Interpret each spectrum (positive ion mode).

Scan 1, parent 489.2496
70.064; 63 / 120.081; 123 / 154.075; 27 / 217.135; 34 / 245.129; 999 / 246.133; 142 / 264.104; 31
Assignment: Composition C28H33N4O4+; not identified further. (p = 1.00). It comes off at 3.9 min.
Peaks: 70.064 = C4H8N+; 120.081 = C8H10N+; 245.129 = C14H17N2O2+

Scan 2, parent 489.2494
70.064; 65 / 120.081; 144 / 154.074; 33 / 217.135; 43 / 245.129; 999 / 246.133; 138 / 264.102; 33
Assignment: Composition C28H33N4O4+; not identified further. (p = 1.00). It comes off at 3.9 min.
Peaks: 70.064 = C4H8N+; 120.081 = C8H10N+; 217.135 = C13H17N2O+; 245.129 = C14H17N2O2+

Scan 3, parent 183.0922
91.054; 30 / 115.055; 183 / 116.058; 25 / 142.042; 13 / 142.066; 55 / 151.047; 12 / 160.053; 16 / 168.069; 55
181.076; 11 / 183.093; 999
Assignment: Composition C12H11N2+; not identified further. Likely class: Harmala alkaloids. (p = 1.00). It comes off at 4.1 min.
Peaks: 91.054 = C7H7+ (C5H4N2 lost); 115.055 = C9H7+ (C3H4N2 lost); 142.066 = C10H8N+ (C2H3N lost); 168.069 = C11H8N2+•; 183.093 = precursor

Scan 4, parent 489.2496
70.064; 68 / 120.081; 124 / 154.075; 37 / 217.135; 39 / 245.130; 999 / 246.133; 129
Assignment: Composition C28H33N4O4+; not identified further. (p = 1.00). It comes off at 4.1 min.
Peaks: 70.064 = C4H8N+; 120.081 = C8H10N+; 245.130 = C14H17N2O2+

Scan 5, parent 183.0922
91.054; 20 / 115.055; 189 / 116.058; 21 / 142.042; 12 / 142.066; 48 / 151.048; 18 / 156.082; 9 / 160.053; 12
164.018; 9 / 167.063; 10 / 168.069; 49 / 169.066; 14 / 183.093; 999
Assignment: C12H10N2, seen as [M+H]+; assigned to Harman, Cc1nccc2c1[nH]c1ccccc12. Likely class: Harmala alkaloids. (p = 0.90). It comes off at 4.1 min.
Peaks: 91.054 = C7H7+ (C5H4N2 lost); 115.055 = C9H7+ (C3H4N2 lost); 142.066 = C10H8N+ (C2H3N lost); 168.069 = C11H8N2+•; 183.093 = precursor
Candidates for C12H10N2 [M+H]+, with the chance of each: Harman, Cc1nccc2c1[nH]c1ccccc12 (90%); something else (10%)

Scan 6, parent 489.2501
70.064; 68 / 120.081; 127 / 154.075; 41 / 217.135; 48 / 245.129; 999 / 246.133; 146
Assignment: Composition C28H33N4O4+; not identified further. (p = 1.00). It comes off at 4.1 min.
Peaks: 70.064 = C4H8N+; 120.081 = C8H10N+; 217.135 = C13H17N2O+; 245.129 = C14H17N2O2+

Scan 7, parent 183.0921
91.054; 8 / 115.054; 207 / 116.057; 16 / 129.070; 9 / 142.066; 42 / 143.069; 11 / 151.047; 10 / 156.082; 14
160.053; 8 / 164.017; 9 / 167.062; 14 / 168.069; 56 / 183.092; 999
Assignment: C12H10N2, seen as [M+H]+; assigned to Harman, Cc1nccc2c1[nH]c1ccccc12. (p = 0.92). It comes off at 4.1 min.
Peaks: 115.054 = C9H7+ (C3H4N2 lost); 129.070 = C10H9+ (C2H2N2 lost); 142.066 = C10H8N+ (C2H3N lost); 156.082 = C11H10N+ (HCN lost); 168.069 = C11H8N2+•; 183.092 = precursor
Candidates for C12H10N2 [M+H]+, with the chance of each: Harman, Cc1nccc2c1[nH]c1ccccc12 (92%); something else (8%)

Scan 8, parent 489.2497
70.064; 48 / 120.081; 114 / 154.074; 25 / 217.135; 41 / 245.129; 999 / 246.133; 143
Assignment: Composition C28H33N4O4+; not identified further. (p = 1.00). It comes off at 4.2 min.
Peaks: 70.064 = C4H8N+; 120.081 = C8H10N+; 217.135 = C13H17N2O+; 245.129 = C14H17N2O2+

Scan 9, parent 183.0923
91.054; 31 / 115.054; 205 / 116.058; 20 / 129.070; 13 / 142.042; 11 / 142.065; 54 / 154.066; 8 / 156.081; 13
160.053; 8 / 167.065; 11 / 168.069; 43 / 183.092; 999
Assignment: C12H10N2, seen as [M+H]+; assigned to Harman, Cc1nccc2c1[nH]c1ccccc12. Likely class: Harmala alkaloids. (p = 0.92). It comes off at 4.4 min.
Peaks: 91.054 = C7H7+ (C5H4N2 lost); 115.054 = C9H7+ (C3H4N2 lost); 129.070 = C10H9+ (C2H2N2 lost); 142.065 = C10H8N+ (C2H3N lost); 156.081 = C11H10N+ (HCN lost); 168.069 = C11H8N2+•; 183.092 = precursor
Candidates for C12H10N2 [M+H]+, with the chance of each: Harman, Cc1nccc2c1[nH]c1ccccc12 (92%); something else (8%)

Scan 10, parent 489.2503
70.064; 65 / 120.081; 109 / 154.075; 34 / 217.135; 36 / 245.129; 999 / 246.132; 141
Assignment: Composition C28H33N4O4+; not identified further. (p = 1.00). It comes off at 4.4 min.
Peaks: 70.064 = C4H8N+; 120.081 = C8H10N+; 245.129 = C14H17N2O2+

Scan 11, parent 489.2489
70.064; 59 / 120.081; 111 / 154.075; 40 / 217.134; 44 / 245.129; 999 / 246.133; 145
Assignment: Composition C28H33N4O4+; not identified further. (p = 1.00). It comes off at 4.4 min.
Peaks: 70.064 = C4H8N+; 120.081 = C8H10N+; 217.134 = C13H17N2O+; 245.129 = C14H17N2O2+

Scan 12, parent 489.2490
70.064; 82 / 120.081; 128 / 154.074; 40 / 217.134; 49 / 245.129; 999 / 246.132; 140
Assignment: Composition C28H33N4O4+; not identified further. (p = 1.00). It comes off at 4.4 min.
Peaks: 70.064 = C4H8N+; 120.081 = C8H10N+; 217.134 = C13H17N2O+; 245.129 = C14H17N2O2+

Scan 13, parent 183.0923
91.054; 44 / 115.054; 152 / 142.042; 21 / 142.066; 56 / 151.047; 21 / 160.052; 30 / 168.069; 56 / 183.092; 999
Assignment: Composition C12H11N2+; not identified further. (p = 1.00). It comes off at 4.4 min.
Peaks: 91.054 = C7H7+ (C5H4N2 lost); 115.054 = C9H7+ (C3H4N2 lost); 142.066 = C10H8N+ (C2H3N lost); 168.069 = C11H8N2+•; 183.092 = precursor

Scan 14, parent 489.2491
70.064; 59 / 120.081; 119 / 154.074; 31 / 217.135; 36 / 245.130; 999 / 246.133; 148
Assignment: Composition C28H33N4O4+; not identified further. (p = 1.00). It comes off at 4.6 min.
Peaks: 70.064 = C4H8N+; 120.081 = C8H10N+; 245.130 = C14H17N2O2+

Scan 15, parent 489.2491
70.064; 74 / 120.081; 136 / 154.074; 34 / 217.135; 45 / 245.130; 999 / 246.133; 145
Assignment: Composition C28H33N4O4+; not identified further. (p = 1.00). It comes off at 4.7 min.
Peaks: 70.064 = C4H8N+; 120.081 = C8H10N+; 217.135 = C13H17N2O+; 245.130 = C14H17N2O2+

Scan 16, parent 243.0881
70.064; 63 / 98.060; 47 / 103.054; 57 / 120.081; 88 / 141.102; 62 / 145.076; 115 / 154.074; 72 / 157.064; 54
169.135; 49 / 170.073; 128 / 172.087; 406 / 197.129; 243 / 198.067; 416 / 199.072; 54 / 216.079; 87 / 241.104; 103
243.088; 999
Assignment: C12H10N4O2, seen as [M+H]+; assigned to lumichrome, Cc1cc2nc3[nH]c(=O)[nH]c(=O)c3nc2cc1C. Likely class: Pteridines and derivatives. (p = 0.95). It comes off at 5.1 min.
Peaks: 103.054 = C8H7+ (C4H4N4O2 lost); 145.076 = C9H9N2+ (C3H2N2O2 lost); 157.064 = C9H7N3+•; 172.087 = C10H10N3+ (C2HNO2 lost); 198.067 = C11H8N3O+ (CH3NO lost); 243.088 = precursor
Candidates for C12H10N4O2 [M+H]+, with the chance of each: lumichrome, Cc1cc2nc3[nH]c(=O)[nH]c(=O)c3nc2cc1C (95%); something else (5%)

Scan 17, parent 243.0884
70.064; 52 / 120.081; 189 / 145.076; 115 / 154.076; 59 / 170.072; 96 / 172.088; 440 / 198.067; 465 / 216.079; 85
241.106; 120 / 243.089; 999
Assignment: C12H10N4O2, seen as [M+H]+; assigned to lumichrome, Cc1cc2nc3[nH]c(=O)[nH]c(=O)c3nc2cc1C. Likely class: Pteridines and derivatives. (p = 0.92). It comes off at 5.3 min.
Peaks: 145.076 = C9H9N2+ (C3H2N2O2 lost); 170.072 = C10H8N3+ (C2H3NO2 lost); 172.088 = C10H10N3+ (C2HNO2 lost); 198.067 = C11H8N3O+ (CH3NO lost); 243.089 = precursor
Candidates for C12H10N4O2 [M+H]+, with the chance of each: lumichrome, Cc1cc2nc3[nH]c(=O)[nH]c(=O)c3nc2cc1C (92%); something else (8%)

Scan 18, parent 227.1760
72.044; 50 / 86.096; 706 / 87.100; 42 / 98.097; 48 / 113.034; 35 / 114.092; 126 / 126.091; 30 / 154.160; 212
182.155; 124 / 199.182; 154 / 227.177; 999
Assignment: Composition C12H23N2O2+; not identified further. (p = 1.00). It comes off at 5.6 min.
Peaks: 72.044 = C3H6NO+ (C9H17NO lost); 86.096 = C5H12N+ (C7H11NO2 lost); 98.097 = C6H12N+ (C6H11NO2 lost); 113.034 = C4H5N2O2+ (C8H18 lost); 114.092 = C6H12NO+ (C6H11NO lost); 126.091 = C7H12NO+ (C5H11NO lost); 154.160 = C10H20N+ (C2H3NO2 lost); 182.155 = C11H20NO+ (CH3NO lost); 199.182 = C11H23N2O+ (CO lost); 227.177 = precursor

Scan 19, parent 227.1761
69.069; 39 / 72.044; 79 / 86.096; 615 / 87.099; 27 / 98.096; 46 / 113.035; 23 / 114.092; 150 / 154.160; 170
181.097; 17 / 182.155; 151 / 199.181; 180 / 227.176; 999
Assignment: Composition C12H23N2O2+; not identified further. (p = 1.00). It comes off at 5.8 min.
Peaks: 72.044 = C3H6NO+ (C9H17NO lost); 86.096 = C5H12N+ (C7H11NO2 lost); 98.096 = C6H12N+ (C6H11NO2 lost); 114.092 = C6H12NO+ (C6H11NO lost); 154.160 = C10H20N+ (C2H3NO2 lost); 182.155 = C11H20NO+ (CH3NO lost); 199.181 = C11H23N2O+ (CO lost); 227.176 = precursor

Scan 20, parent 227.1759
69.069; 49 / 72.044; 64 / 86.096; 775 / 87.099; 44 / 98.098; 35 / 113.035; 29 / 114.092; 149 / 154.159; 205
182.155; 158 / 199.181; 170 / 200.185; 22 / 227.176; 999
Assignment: Composition C12H23N2O2+; not identified further. (p = 1.00). It comes off at 5.8 min.
Peaks: 69.069 = C5H9+ (C7H14N2O2 lost); 72.044 = C3H6NO+ (C9H17NO lost); 86.096 = C5H12N+ (C7H11NO2 lost); 98.098 = C6H12N+ (C6H11NO2 lost); 114.092 = C6H12NO+ (C6H11NO lost); 154.159 = C10H20N+ (C2H3NO2 lost); 182.155 = C11H20NO+ (CH3NO lost); 199.181 = C11H23N2O+ (CO lost); 227.176 = precursor

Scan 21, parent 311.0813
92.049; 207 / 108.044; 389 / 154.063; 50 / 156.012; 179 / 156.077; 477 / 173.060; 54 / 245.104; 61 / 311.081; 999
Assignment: Putatively Sulfadimethoxine (C12H14N4O4S, [M+H]+): COc1cc(NS(=O)(=O)c2ccc(N)cc2)nc(OC)n1 The spectrum does not separate it from Sulfadoxine (COc1ncnc(NS(=O)(=O)c2ccc(N)cc2)c1OC). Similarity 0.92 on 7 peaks. It comes off at 6.1 min.
Peaks: 92.049 = C6H6N+; 108.044 = C6H6NO+; 154.063 = C8H10O3+•; 156.012 = C6H6NO2S+ (C6H9N3O2 lost); 156.077 = C6H10N3O2+ (C6H5NO2S lost); 245.104 = C12H13N4O2+ (H2O2S lost); 311.081 = precursor

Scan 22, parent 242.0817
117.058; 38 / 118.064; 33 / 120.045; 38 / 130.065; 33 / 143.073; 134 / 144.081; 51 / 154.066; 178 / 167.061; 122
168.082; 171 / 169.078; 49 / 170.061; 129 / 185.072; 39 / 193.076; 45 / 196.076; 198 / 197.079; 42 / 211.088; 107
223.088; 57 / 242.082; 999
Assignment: C14H12NO3+; most likely C14H11NO3 as [M+H]+. No structure assigned. (p = 0.83). It comes off at 6.6 min.
Peaks: 117.058 = C8H7N+•; 118.064 = C8H8N+ (C6H4O3 lost); 120.045 = C7H6NO+ (C7H6O2 lost); 130.065 = C9H8N+ (C5H4O3 lost); 143.073 = C10H9N+•; 144.081 = C10H10N+ (C4H2O3 lost); 154.066 = C11H8N+ (C3H4O3 lost); 168.082 = C12H10N+ (C2H2O3 lost); 170.061 = C11H8NO+ (C3H4O2 lost); 196.076 = C13H10NO+ (CH2O2 lost); 242.082 = precursor

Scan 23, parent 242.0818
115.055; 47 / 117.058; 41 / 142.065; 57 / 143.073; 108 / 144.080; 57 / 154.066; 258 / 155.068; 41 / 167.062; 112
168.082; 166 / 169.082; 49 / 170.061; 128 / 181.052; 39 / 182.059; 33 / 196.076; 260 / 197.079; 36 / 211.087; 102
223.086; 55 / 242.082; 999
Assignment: C14H12NO3+; most likely C14H11NO3 as [M+H]+. No structure assigned. (p = 0.85). It comes off at 6.6 min.
Peaks: 115.055 = C9H7+ (C5H5NO3 lost); 117.058 = C8H7N+•; 142.065 = C10H8N+ (C4H4O3 lost); 143.073 = C10H9N+•; 144.080 = C10H10N+ (C4H2O3 lost); 154.066 = C11H8N+ (C3H4O3 lost); 168.082 = C12H10N+ (C2H2O3 lost); 170.061 = C11H8NO+ (C3H4O2 lost); 181.052 = C12H7NO+•; 182.059 = C12H8NO+ (C2H4O2 lost); 196.076 = C13H10NO+ (CH2O2 lost); 242.082 = precursor

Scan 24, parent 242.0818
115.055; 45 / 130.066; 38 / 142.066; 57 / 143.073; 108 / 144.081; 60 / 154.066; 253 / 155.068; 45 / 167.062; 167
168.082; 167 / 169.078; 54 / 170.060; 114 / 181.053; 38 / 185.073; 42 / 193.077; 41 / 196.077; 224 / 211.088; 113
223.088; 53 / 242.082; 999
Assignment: C14H12NO3+; most likely C14H11NO3 as [M+H]+. No structure assigned. (p = 0.87). It comes off at 6.6 min.
Peaks: 115.055 = C9H7+ (C5H5NO3 lost); 130.066 = C9H8N+ (C5H4O3 lost); 142.066 = C10H8N+ (C4H4O3 lost); 143.073 = C10H9N+•; 144.081 = C10H10N+ (C4H2O3 lost); 154.066 = C11H8N+ (C3H4O3 lost); 168.082 = C12H10N+ (C2H2O3 lost); 170.060 = C11H8NO+ (C3H4O2 lost); 181.053 = C12H7NO+•; 196.077 = C13H10NO+ (CH2O2 lost); 242.082 = precursor

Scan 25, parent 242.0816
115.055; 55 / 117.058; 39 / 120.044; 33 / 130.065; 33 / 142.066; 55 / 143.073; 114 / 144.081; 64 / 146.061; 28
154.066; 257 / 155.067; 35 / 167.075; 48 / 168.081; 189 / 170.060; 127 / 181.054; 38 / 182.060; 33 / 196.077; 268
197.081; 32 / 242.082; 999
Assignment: C14H12NO3+; most likely C14H11NO3 as [M+H]+. No structure assigned. (p = 0.87). It comes off at 6.8 min.
Peaks: 115.055 = C9H7+ (C5H5NO3 lost); 117.058 = C8H7N+•; 120.044 = C7H6NO+ (C7H6O2 lost); 130.065 = C9H8N+ (C5H4O3 lost); 142.066 = C10H8N+ (C4H4O3 lost); 143.073 = C10H9N+•; 144.081 = C10H10N+ (C4H2O3 lost); 146.061 = C9H8NO+ (C5H4O2 lost); 154.066 = C11H8N+ (C3H4O3 lost); 168.081 = C12H10N+ (C2H2O3 lost); 170.060 = C11H8NO+ (C3H4O2 lost); 181.054 = C12H7NO+•; 182.060 = C12H8NO+ (C2H4O2 lost); 196.077 = C13H10NO+ (CH2O2 lost); 242.082 = precursor

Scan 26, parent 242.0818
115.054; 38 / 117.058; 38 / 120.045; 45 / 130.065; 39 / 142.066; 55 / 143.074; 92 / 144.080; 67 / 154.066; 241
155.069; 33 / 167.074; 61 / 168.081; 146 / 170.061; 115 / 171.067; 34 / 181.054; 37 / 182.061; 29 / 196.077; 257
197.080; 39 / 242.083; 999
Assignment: C14H12NO3+; most likely C14H11NO3 as [M+H]+. No structure assigned. (p = 0.87). It comes off at 6.9 min.
Peaks: 115.054 = C9H7+ (C5H5NO3 lost); 117.058 = C8H7N+•; 120.045 = C7H6NO+ (C7H6O2 lost); 130.065 = C9H8N+ (C5H4O3 lost); 142.066 = C10H8N+ (C4H4O3 lost); 143.074 = C10H9N+•; 154.066 = C11H8N+ (C3H4O3 lost); 167.074 = C12H9N+•; 168.081 = C12H10N+ (C2H2O3 lost); 170.061 = C11H8NO+ (C3H4O2 lost); 171.067 = C11H9NO+•; 182.061 = C12H8NO+ (C2H4O2 lost); 196.077 = C13H10NO+ (CH2O2 lost); 242.083 = precursor

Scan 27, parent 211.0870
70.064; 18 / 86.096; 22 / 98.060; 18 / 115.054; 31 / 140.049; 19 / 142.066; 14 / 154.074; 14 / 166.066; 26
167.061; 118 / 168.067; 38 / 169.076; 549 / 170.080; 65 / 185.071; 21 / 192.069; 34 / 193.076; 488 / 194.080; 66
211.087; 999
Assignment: Formula C13H10N2O, ion [M+H]+. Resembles 1-acetyl beta carboline (CC(=O)c1nccc2c1[nH]c1ccccc12) but not peak for peak; possibly an isomer. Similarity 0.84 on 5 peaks. It comes off at 7.6 min.
Peaks: 166.066 = C12H8N+ (CH3NO lost); 167.061 = C11H7N2+ (C2H4O lost); 169.076 = C11H9N2+ (C2H2O lost); 185.071 = C11H9N2O+ (C2H2 lost); 193.076 = C13H9N2+ (H2O lost); 211.087 = precursor

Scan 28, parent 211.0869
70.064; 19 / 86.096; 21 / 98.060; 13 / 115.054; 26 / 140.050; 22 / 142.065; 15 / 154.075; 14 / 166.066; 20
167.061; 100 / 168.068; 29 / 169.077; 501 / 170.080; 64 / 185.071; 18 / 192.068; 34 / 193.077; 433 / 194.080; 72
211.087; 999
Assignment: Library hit: 1-acetyl beta carboline; C13H10N2O; [M+H]+; C(C)(=O)c1nccc2c1[nH]c1ccccc12. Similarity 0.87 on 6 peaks. It comes off at 7.6 min.
Peaks: 166.066 = C12H8N+ (CH3NO lost); 167.061 = C11H7N2+ (C2H4O lost); 169.077 = C11H9N2+ (C2H2O lost); 185.071 = C11H9N2O+ (C2H2 lost); 193.077 = C13H9N2+ (H2O lost); 211.087 = precursor

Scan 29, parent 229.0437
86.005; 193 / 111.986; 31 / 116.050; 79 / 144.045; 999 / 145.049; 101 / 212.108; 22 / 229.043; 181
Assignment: C12H9N2OS+; most likely C12H8N2OS as [M+H]+. No structure assigned. (p = 1.00). It comes off at 8.0 min.
Peaks: 86.005 = C3H4NS+ (C9H5NO lost); 116.050 = C8H6N+ (C4H3NOS lost); 144.045 = C9H6NO+ (C3H3NS lost); 229.043 = precursor
Candidates for C12H8N2OS [M+H]+, with the chance of each: Indothiazinone, O=C(c1nccs1)c1c[nH]c2ccccc12 (30%); O=C(c1cncs1)c1c[nH]c2ccccc12 (in silico) (6%); something else (64%)

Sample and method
Organism: Burkholderia
MS platform: impact
Run details: strain: Burkholderia thailandensis E264; time: 24 h; medium: LB; extract: ethyl acetate
Project: Burkholderia trimethoprim LB
